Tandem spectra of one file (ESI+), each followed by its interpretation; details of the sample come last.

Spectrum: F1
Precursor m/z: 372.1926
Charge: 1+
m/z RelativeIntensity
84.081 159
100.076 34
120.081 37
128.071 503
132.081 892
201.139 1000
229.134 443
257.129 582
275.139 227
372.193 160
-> Ion C20H26N3O4+, likely [M+H]+ of C20H25N3O4; structure open. RT = 2.4 min.
Annotated peaks: 84.081 C5H10N+ | 128.071 C6H10NO2+ | 132.081 C9H10N+ | 201.139 C13H17N2+ | 229.134 C14H17N2O+ | 257.129 C15H17N2O2+ | 275.139 C15H19N2O3+ (C5H7NO lost) | 372.193 precursor

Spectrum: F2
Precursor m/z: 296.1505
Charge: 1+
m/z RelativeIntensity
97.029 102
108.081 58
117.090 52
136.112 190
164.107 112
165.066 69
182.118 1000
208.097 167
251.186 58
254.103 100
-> Ion formula C15H22NO5+; adduct and structure open. RT = 2.4 min.
Annotated peaks: 97.029 C5H5O2+ | 108.081 C7H10N+ | 117.090 C6H13O2+ | 136.112 C9H14N+ | 164.107 C10H14NO+ | 182.118 C10H16NO2+ | 208.097 C11H14NO3+ (C4H8O2 lost) | 254.103 C12H16NO5+ (C3H6 lost)

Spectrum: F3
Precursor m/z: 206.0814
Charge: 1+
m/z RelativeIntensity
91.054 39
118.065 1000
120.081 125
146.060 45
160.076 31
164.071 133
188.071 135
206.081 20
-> Ion formula C11H12NO3+; adduct and structure open. RT = 2.5 min.
Annotated peaks: 118.065 C8H8N+ (C3H4O3 lost) | 120.081 C8H10N+ (C3H2O3 lost) | 146.060 C9H8NO+ (C2H4O2 lost) | 164.071 C9H10NO2+ (C2H2O lost) | 188.071 C11H10NO2+ (H2O lost) | 206.081 precursor

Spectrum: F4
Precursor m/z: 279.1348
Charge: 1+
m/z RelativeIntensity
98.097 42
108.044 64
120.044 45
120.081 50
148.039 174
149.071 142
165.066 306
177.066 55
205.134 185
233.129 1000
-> Ion formula C14H19N2O4+; adduct and structure open. Class: Carboxylic acids and derivatives. RT = 2.5 min.
Annotated peaks: 98.097 C6H12N+ | 108.044 C6H6NO+ | 120.044 C7H6NO+ | 120.081 C8H10N+ | 148.039 C8H6NO2+ | 149.071 C8H9N2O+ | 165.066 C8H9N2O2+ | 177.066 C9H9N2O2+ | 205.134 C12H17N2O+ (C2H2O3 lost) | 233.129 C13H17N2O2+ (CH2O2 lost)

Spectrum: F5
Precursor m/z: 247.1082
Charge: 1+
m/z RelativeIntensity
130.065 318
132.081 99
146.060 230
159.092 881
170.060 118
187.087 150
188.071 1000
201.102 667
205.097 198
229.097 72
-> N-Acetyltryptophan, C13H14N2O3, [M+H]+, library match (level 2). SMILES c1cccc2c(CC(NC(C)=O)C(=O)O)c[nH]c12. RT = 2.5 min.
Annotated peaks: 130.065 C9H8N+ indolylmethyl (quinolinium) | 132.081 C9H10N+ (*Cc1c[nH]c2ccccc12) | 146.060 C9H8NO+ | 159.092 C10H11N2+ tryptophan immonium | 170.060 C11H8NO+ (C2H7NO2 lost) | 187.087 C11H11N2O+ (C2H4O2 lost) | 188.071 C11H10NO2+ (*C(Cc1c[nH]c2ccccc12)C(=O)O) | 201.102 C12H13N2O+ (CH2O2 lost) | 205.097 C11H13N2O2+ (C2H2O lost) | 229.097 C13H13N2O2+ (H2O lost)

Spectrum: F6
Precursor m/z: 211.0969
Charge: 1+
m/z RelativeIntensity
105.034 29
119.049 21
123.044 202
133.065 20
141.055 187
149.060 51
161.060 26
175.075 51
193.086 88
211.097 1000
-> Ion formula C11H15O4+; adduct and structure open. RT = 2.5 min.
Annotated peaks: 105.034 C7H5O+ | 119.049 C8H7O+ (C3H8O3 lost) | 123.044 C7H7O2+ (C4H8O2 lost) | 133.065 C9H9O+ (C2H6O3 lost) | 141.055 C7H9O3+ (C4H6O lost) | 149.060 C9H9O2+ (C2H6O2 lost) | 161.060 C10H9O2+ (CH6O2 lost) | 175.075 C11H11O2+ (2 H2O lost) | 193.086 C11H13O3+ (H2O lost) | 211.097 precursor

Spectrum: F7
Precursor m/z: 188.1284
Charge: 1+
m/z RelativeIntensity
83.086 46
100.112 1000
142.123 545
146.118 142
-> Ion C9H18NO3+, likely [M+H]+ of C9H17NO3; structure open. RT = 2.6 min.
Structure candidates for C9H17NO3 [M+H]+, most likely first: 2-acetamidoheptanoic acid, CCCCCC(NC(C)=O)C(=O)O, p=32% | not listed, p=68%
Annotated peaks: 83.086 C6H11+ | 100.112 C6H14N+ (C3H4O3 lost) | 142.123 C8H16NO+ (CH2O2 lost) | 146.118 C7H16NO2+ (C2H2O lost)

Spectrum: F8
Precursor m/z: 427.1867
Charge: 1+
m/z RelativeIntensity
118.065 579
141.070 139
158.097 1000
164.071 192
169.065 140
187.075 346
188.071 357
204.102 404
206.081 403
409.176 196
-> Ion C23H27N2O6+, likely [M+H]+ of C23H26N2O6; structure open. RT = 2.6 min.
Annotated peaks: 118.065 C8H8N+ | 141.070 C11H9+ | 158.097 C11H12N+ | 164.071 C9H10NO2+ | 169.065 C12H9O+ | 187.075 C12H11O2+ | 188.071 C11H10NO2+ | 204.102 C12H14NO2+ | 206.081 C11H12NO3+ | 409.176 C23H25N2O5+ (H2O lost)

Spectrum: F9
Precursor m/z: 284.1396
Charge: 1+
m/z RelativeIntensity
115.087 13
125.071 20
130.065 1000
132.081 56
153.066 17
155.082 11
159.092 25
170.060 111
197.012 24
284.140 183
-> Neutral formula C16H17N3O2 ([M+H]+); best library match cyclo(L-Trp-L-Pro), SMILES c1cccc2c(CC3NC(=O)C4CCCN4C3=O)c[nH]c12. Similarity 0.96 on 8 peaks. RT = 2.6 min.
Annotated peaks: 115.087 C5H11N2O+ | 125.071 C6H9N2O+ | 130.065 C9H8N+ indolylmethyl (quinolinium) | 132.081 C9H10N+ (*Cc1c[nH]c2ccccc12) | 153.066 C7H9N2O2+ (*C1NC(=O)C2CCCN2C1=O) | 155.082 C7H11N2O2+ (*C1NC(=O)C2CCCN2C1=O) | 159.092 C10H11N2+ tryptophan immonium | 170.060 C11H8NO+ | 284.140 precursor

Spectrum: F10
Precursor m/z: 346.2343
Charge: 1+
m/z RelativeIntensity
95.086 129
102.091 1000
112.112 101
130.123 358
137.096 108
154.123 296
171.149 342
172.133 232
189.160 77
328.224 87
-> Ion C16H32N3O5+, likely [M+H]+ of C16H31N3O5; structure open. Class: Carboxylic acids and derivatives. RT = 2.6 min.
Annotated peaks: 95.086 C7H11+ | 102.091 C5H12NO+ | 112.112 C7H14N+ | 130.123 C7H16NO+ | 137.096 C9H13O+ | 154.123 C9H16NO+ | 171.149 C9H19N2O+ | 172.133 C9H18NO2+ | 189.160 C9H21N2O2+ | 328.224 C16H30N3O4+ (H2O lost)

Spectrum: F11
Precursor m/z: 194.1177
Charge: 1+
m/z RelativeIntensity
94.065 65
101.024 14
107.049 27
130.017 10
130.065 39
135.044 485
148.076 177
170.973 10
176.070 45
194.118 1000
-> Ion formula C11H16NO2+; adduct and structure open. RT = 2.6 min.
Structure candidates, most likely first: isoproterenol, CC(C)NCC(O)c1ccc(O)c(O)c1 as [M+H-H2O]+, p=14% | 2-phenyl-2-(propan-2-ylamino)acetic acid, CC(C)NC(C(=O)O)c1ccccc1 as [M+H]+, p=6% | (4-carboxyphenyl)methyl-trimethylazanium, C[N+](C)(C)Cc1ccc(C(=O)O)cc1 as [M]+, p=5% | 2-phenyl-2-(propylamino)acetic acid, CCCNC(C(=O)O)c1ccccc1 as [M+H]+, p=4% | not listed, p=71%
Annotated peaks: 94.065 C6H8N+ | 107.049 C7H7O+ (C4H9NO lost) | 130.065 C9H8N+ (C2H8O2 lost) | 135.044 C8H7O2+ (C3H9N lost) | 148.076 C9H10NO+ (C2H6O lost) | 194.118 precursor

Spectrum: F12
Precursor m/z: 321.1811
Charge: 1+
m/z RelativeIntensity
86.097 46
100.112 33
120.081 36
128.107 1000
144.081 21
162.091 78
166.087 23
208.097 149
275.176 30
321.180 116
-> Ion C17H25N2O4+, likely [M+H]+ of C17H24N2O4; structure open. Class: Carboxylic acids and derivatives. RT = 2.6 min.
Structure candidates for C17H24N2O4 [M+H]+, most likely first: CC(=O)NC(CC(C)C)C(=O)NC(Cc1ccccc1)C(=O)O, p=14% | not listed, p=86%
Annotated peaks: 86.097 C5H12N+ | 128.107 C7H14NO+ | 162.091 C10H12NO+ | 208.097 C11H14NO3+ | 321.180 precursor

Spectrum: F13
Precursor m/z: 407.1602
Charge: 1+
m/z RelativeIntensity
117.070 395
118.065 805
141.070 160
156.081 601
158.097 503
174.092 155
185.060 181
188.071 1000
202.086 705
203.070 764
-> Ion formula C23H23N2O5+; adduct and structure open. This ion alone may not settle the call. RT = 2.7 min.
Annotated peaks: 117.070 C9H9+ | 118.065 C8H8N+ | 141.070 C11H9+ | 156.081 C11H10N+ | 158.097 C11H12N+ | 174.092 C11H12NO+ | 185.060 C12H9O2+ | 188.071 C11H10NO2+ | 202.086 C12H12NO2+ | 203.070 C12H11O3+

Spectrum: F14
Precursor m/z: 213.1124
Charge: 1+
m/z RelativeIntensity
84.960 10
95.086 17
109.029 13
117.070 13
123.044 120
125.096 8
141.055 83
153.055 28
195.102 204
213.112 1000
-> Ion C11H17O4+, likely [M+H]+ of C11H16O4; structure open. RT = 2.7 min.
Structure candidates for C11H16O4 [M+H]+, most likely first: 5-(1-hydroxybutyl)-4-methoxy-6-methyl-2H-pyran-2-one, CCCC(O)c1c(OC)cc(=O)oc1C, p=24% | CCCC(O)Cc1cc(OC)cc(=O)o1 (in silico), p=4% | not listed, p=72%
Annotated peaks: 95.086 C7H11+ | 109.029 C6H5O2+ | 117.070 C9H9+ (C2H8O4 lost) | 123.044 C7H7O2+ (C4H10O2 lost) | 141.055 C7H9O3+ (C4H8O lost) | 153.055 C8H9O3+ (C3H8O lost) | 195.102 C11H15O3+ (H2O lost) | 213.112 precursor

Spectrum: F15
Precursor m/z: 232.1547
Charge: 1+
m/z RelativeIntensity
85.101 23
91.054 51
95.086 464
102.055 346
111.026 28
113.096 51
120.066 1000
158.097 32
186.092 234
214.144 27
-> Ion formula C11H22NO4+; adduct and structure open. RT = 2.8 min.
Annotated peaks: 91.054 C7H7+ | 95.086 C7H11+ | 102.055 C4H8NO2+ | 113.096 C7H13O+ | 120.066 C4H10NO3+

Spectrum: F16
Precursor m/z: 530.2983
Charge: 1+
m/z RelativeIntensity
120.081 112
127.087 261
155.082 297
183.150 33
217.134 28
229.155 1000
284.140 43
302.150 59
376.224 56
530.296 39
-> Ion C27H40N5O6+, likely [M+H]+ of C27H39N5O6; structure open. RT = 2.8 min.
Structure candidates for C27H39N5O6 [M+H]+, most likely first: CCC(C)C(NC(=O)C1CCCN1C(=O)C(Cc1ccccc1)NC(=O)C1CCCN1C(=O)CN)C(=O)O, p=49% | CC(C)CC(NC(=O)C1CCCN1C(=O)C(Cc1ccccc1)NC(=O)C1CCCN1C(=O)CN)C(=O)O, p=21% | not listed, p=30%
Annotated peaks: 120.081 C8H10N+ | 127.087 C6H11N2O+ | 155.082 C7H11N2O2+ | 229.155 C11H21N2O3+ | 284.140 C16H18N3O2+ | 302.150 C16H20N3O3+ | 376.224 C20H30N3O4+ | 530.296 precursor

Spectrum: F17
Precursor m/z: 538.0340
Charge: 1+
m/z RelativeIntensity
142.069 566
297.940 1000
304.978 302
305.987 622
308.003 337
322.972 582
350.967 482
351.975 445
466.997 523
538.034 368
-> Unknown. RT = 2.9 min

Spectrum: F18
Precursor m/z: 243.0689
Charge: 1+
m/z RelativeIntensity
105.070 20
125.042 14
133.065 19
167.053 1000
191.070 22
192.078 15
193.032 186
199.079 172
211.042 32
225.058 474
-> Ion C11H15O4S+, likely [M+H]+ of C11H14O4S; structure open. RT = 2.9 min.
Structure candidates for C11H14O4S [M+H]+, most likely first: COC(=CC(=O)O)C1=C(C)SC(C)CC1=O, p=44% | COC(=CC(=O)O)C1=C(C)SC(=O)CC1C, p=18% | 3,4-diethyl-5-methoxycarbonylthiophene-2-carboxylic acid, CCc1c(C(=O)O)sc(C(=O)OC)c1CC, p=3% | not listed, p=35%
Annotated peaks: 167.053 C9H11OS+ (C2H4O3 lost) | 193.032 C10H9O2S+ (CH6O2 lost) | 199.079 C10H15O2S+ (CO2 lost) | 225.058 C11H13O3S+ (H2O lost)

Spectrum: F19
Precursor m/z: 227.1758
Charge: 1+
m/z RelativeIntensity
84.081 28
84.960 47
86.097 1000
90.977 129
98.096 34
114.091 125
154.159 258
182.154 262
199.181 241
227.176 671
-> Ion C12H23N2O2+, likely [M+H]+ of C12H22N2O2; structure open. Class: Carboxylic acids and derivatives. RT = 2.9 min.
Structure candidates for C12H22N2O2 [M+H]+, most likely first: Cyclo(L-leucyl-leucyl), CC(C)CC1NC(=O)C(CC(C)C)NC1=O, p=51% | Cyclo-(Leu-Ile), CCC(C)C1N=C(O)C(CC(C)C)N=C1O, p=4% | not listed, p=45%
Annotated peaks: 86.097 C5H12N+ | 114.091 C6H12NO+ | 154.159 C10H20N+ (C2H3NO2 lost) | 182.154 C11H20NO+ (CH3NO lost) | 199.181 C11H23N2O+ (CO lost) | 227.176 precursor

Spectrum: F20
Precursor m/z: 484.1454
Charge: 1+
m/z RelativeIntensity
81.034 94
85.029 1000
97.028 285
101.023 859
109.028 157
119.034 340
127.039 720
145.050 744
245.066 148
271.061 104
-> Ion C21H26NO12+, likely [M+NH4]+ of C21H22O12; structure open. RT = 3.0 min.
Annotated peaks: 81.034 C5H5O+ | 85.029 C4H5O2+ | 97.028 C5H5O2+ | 101.023 C4H5O3+ | 109.028 C6H5O2+ | 119.034 C4H7O4+ | 127.039 C6H7O3+ | 145.050 C6H9O4+ | 245.066 C10H13O7+ | 271.061 C15H11O5+

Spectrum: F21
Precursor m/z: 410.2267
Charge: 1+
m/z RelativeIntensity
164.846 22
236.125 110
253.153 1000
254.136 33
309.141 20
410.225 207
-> No annotation. RT = 3.0 min

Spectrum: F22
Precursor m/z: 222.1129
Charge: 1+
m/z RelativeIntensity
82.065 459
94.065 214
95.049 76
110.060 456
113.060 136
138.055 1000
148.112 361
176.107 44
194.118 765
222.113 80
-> Ion C12H16NO3+, likely [M+H]+ of C12H15NO3; structure open. RT = 3.0 min.
Structure candidates for C12H15NO3 [M+H]+, most likely first: CCC(C)C1C(=O)OCc2ccc(C=O)n21, p=42% | Cc1ccc(C=O)n1C1C(=O)OC(C)C1C (in silico), p=3% | not listed, p=55%
Annotated peaks: 82.065 C5H8N+ | 94.065 C6H8N+ | 95.049 C6H7O+ | 110.060 C6H8NO+ | 113.060 C6H9O2+ | 138.055 C7H8NO2+ (C5H8O lost) | 148.112 C10H14N+ (C2H2O3 lost) | 176.107 C11H14NO+ (CH2O2 lost) | 194.118 C11H16NO2+ (CO lost) | 222.113 precursor

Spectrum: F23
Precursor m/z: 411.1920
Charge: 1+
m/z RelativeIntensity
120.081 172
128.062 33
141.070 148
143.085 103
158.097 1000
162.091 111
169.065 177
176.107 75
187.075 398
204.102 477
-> Ion C23H27N2O5+, likely [M+H]+ of C23H26N2O5; structure open. RT = 3.1 min.
Annotated peaks: 120.081 C8H10N+ | 141.070 C11H9+ | 143.085 C11H11+ | 158.097 C11H12N+ | 162.091 C10H12NO+ | 169.065 C12H9O+ | 176.107 C11H14NO+ | 187.075 C12H11O2+ | 204.102 C12H14NO2+

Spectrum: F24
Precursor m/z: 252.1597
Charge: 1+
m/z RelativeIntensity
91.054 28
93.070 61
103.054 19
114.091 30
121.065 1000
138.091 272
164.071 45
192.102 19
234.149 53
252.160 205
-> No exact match. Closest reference: 3-hydroxypentanoyl tyramine, CCC(O)CC(=O)NCCc1ccc(O)cc1 ([M+H]+ 238.1438), shifted by +14.0157 (+CH2). So [M+H]+ of C14H21NO3. Suggests one more CH2 (methylated form or homolog). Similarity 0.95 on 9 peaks. RT = 3.1 min.
Annotated peaks: 91.054 C7H7+ | 93.070 C7H9+ | 103.054 C8H7+ | 114.091 C6H12NO+ | 121.065 C8H9O+ | 138.091 C8H12NO+ | 164.071 C9H10NO2+ (C5H12O lost) | 234.149 C14H20NO2+ (H2O lost) | 252.160 precursor

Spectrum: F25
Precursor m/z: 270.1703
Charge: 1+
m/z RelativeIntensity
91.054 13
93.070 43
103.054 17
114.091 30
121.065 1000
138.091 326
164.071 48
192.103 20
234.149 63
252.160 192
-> Ion C14H24NO4+, likely [M+H]+ of C14H23NO4; structure open. RT = 3.1 min.
Annotated peaks: 93.070 C7H9+ | 121.065 C8H9O+ | 138.091 C8H12NO+ | 234.149 C14H20NO2+ (2 H2O lost) | 252.160 C14H22NO3+ (H2O lost)

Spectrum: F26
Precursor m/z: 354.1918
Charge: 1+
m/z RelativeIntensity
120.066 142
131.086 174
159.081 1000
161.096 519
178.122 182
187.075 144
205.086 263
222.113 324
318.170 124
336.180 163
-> Ion C18H28NO6+, likely [M+H]+ of C18H27NO6; structure open. RT = 3.3 min.
Annotated peaks: 120.066 C4H10NO3+ | 131.086 C10H11+ | 159.081 C11H11O+ | 161.096 C11H13O+ | 178.122 C11H16NO+ | 187.075 C12H11O2+ | 205.086 C12H13O3+ | 222.113 C12H16NO3+ | 318.170 C18H24NO4+ (2 H2O lost) | 336.180 C18H26NO5+ (H2O lost)

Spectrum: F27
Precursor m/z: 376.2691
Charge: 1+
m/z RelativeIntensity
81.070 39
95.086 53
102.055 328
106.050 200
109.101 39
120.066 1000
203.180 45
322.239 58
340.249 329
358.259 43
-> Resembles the [M+H]+ spectrum of pentadecanoylhomoserine (CCCCCCCCCCCCCCC(=O)NC(CCO)C(=O)O, m/z 344.2795); the precursor differs by +O2. Formula C19H37NO6, [M+H]+. The formula is firmer than the structure. RT = 3.3 min.
Annotated peaks: 81.070 C6H9+ | 95.086 C7H11+ | 102.055 C4H8NO2+ | 106.050 C3H8NO3+ | 109.101 C8H13+ | 120.066 C4H10NO3+ | 340.249 C19H34NO4+ (2 H2O lost) | 358.259 C19H36NO5+ (H2O lost)

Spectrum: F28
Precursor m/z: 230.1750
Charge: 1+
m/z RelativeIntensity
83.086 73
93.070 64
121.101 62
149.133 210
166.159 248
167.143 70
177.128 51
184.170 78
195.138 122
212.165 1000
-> Ion C12H24NO3+, likely [M+H]+ of C12H23NO3; structure open. RT = 3.4 min.
Structure candidates for C12H23NO3 [M+H]+, most likely first: 12-amino-12-oxododecanoic acid, NC(=O)CCCCCCCCCCC(=O)O (in silico), p=21% | not listed, p=79%
Annotated peaks: 83.086 C6H11+ | 93.070 C7H9+ | 121.101 C9H13+ | 149.133 C11H17+ (CH7NO3 lost) | 166.159 C11H20N+ (CH2O2 + H2O lost) | 167.143 C11H19O+ (CH5NO2 lost) | 177.128 C12H17O+ (2 H2O + NH3 lost) | 184.170 C11H22NO+ (CH2O2 lost) | 195.138 C12H19O2+ (H2O + NH3 lost) | 212.165 C12H22NO2+ (H2O lost)

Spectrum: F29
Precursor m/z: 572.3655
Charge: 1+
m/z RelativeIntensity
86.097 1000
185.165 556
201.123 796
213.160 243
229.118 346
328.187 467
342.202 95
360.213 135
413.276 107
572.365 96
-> Ion C27H50N5O8+, likely [M+H]+ of C27H49N5O8; structure open. RT = 3.5 min.
Annotated peaks: 86.097 C5H12N+ | 185.165 C10H21N2O+ | 201.123 C9H17N2O3+ | 213.160 C11H21N2O2+ | 229.118 C10H17N2O4+ | 328.187 C15H26N3O5+ | 342.202 C16H28N3O5+ | 360.213 C16H30N3O6+ | 413.276 C20H37N4O5+ | 572.365 precursor

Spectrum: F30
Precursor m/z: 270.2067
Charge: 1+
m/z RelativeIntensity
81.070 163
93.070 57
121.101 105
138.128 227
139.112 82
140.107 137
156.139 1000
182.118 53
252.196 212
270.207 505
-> Ion C15H28NO3+, likely [M+H]+ of C15H27NO3; structure open. RT = 3.5 min.
Annotated peaks: 81.070 C6H9+ | 93.070 C7H9+ | 121.101 C9H13+ | 138.128 C9H16N+ | 139.112 C9H15O+ | 140.107 C8H14NO+ | 156.139 C9H18NO+ | 182.118 C10H16NO2+ (C5H12O lost) | 252.196 C15H26NO2+ (H2O lost) | 270.207 precursor

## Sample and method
Organism: Bacillus subtilis
Mass spectrometer: Q Exactive
Study: Bacillus-Fungus interaction IV
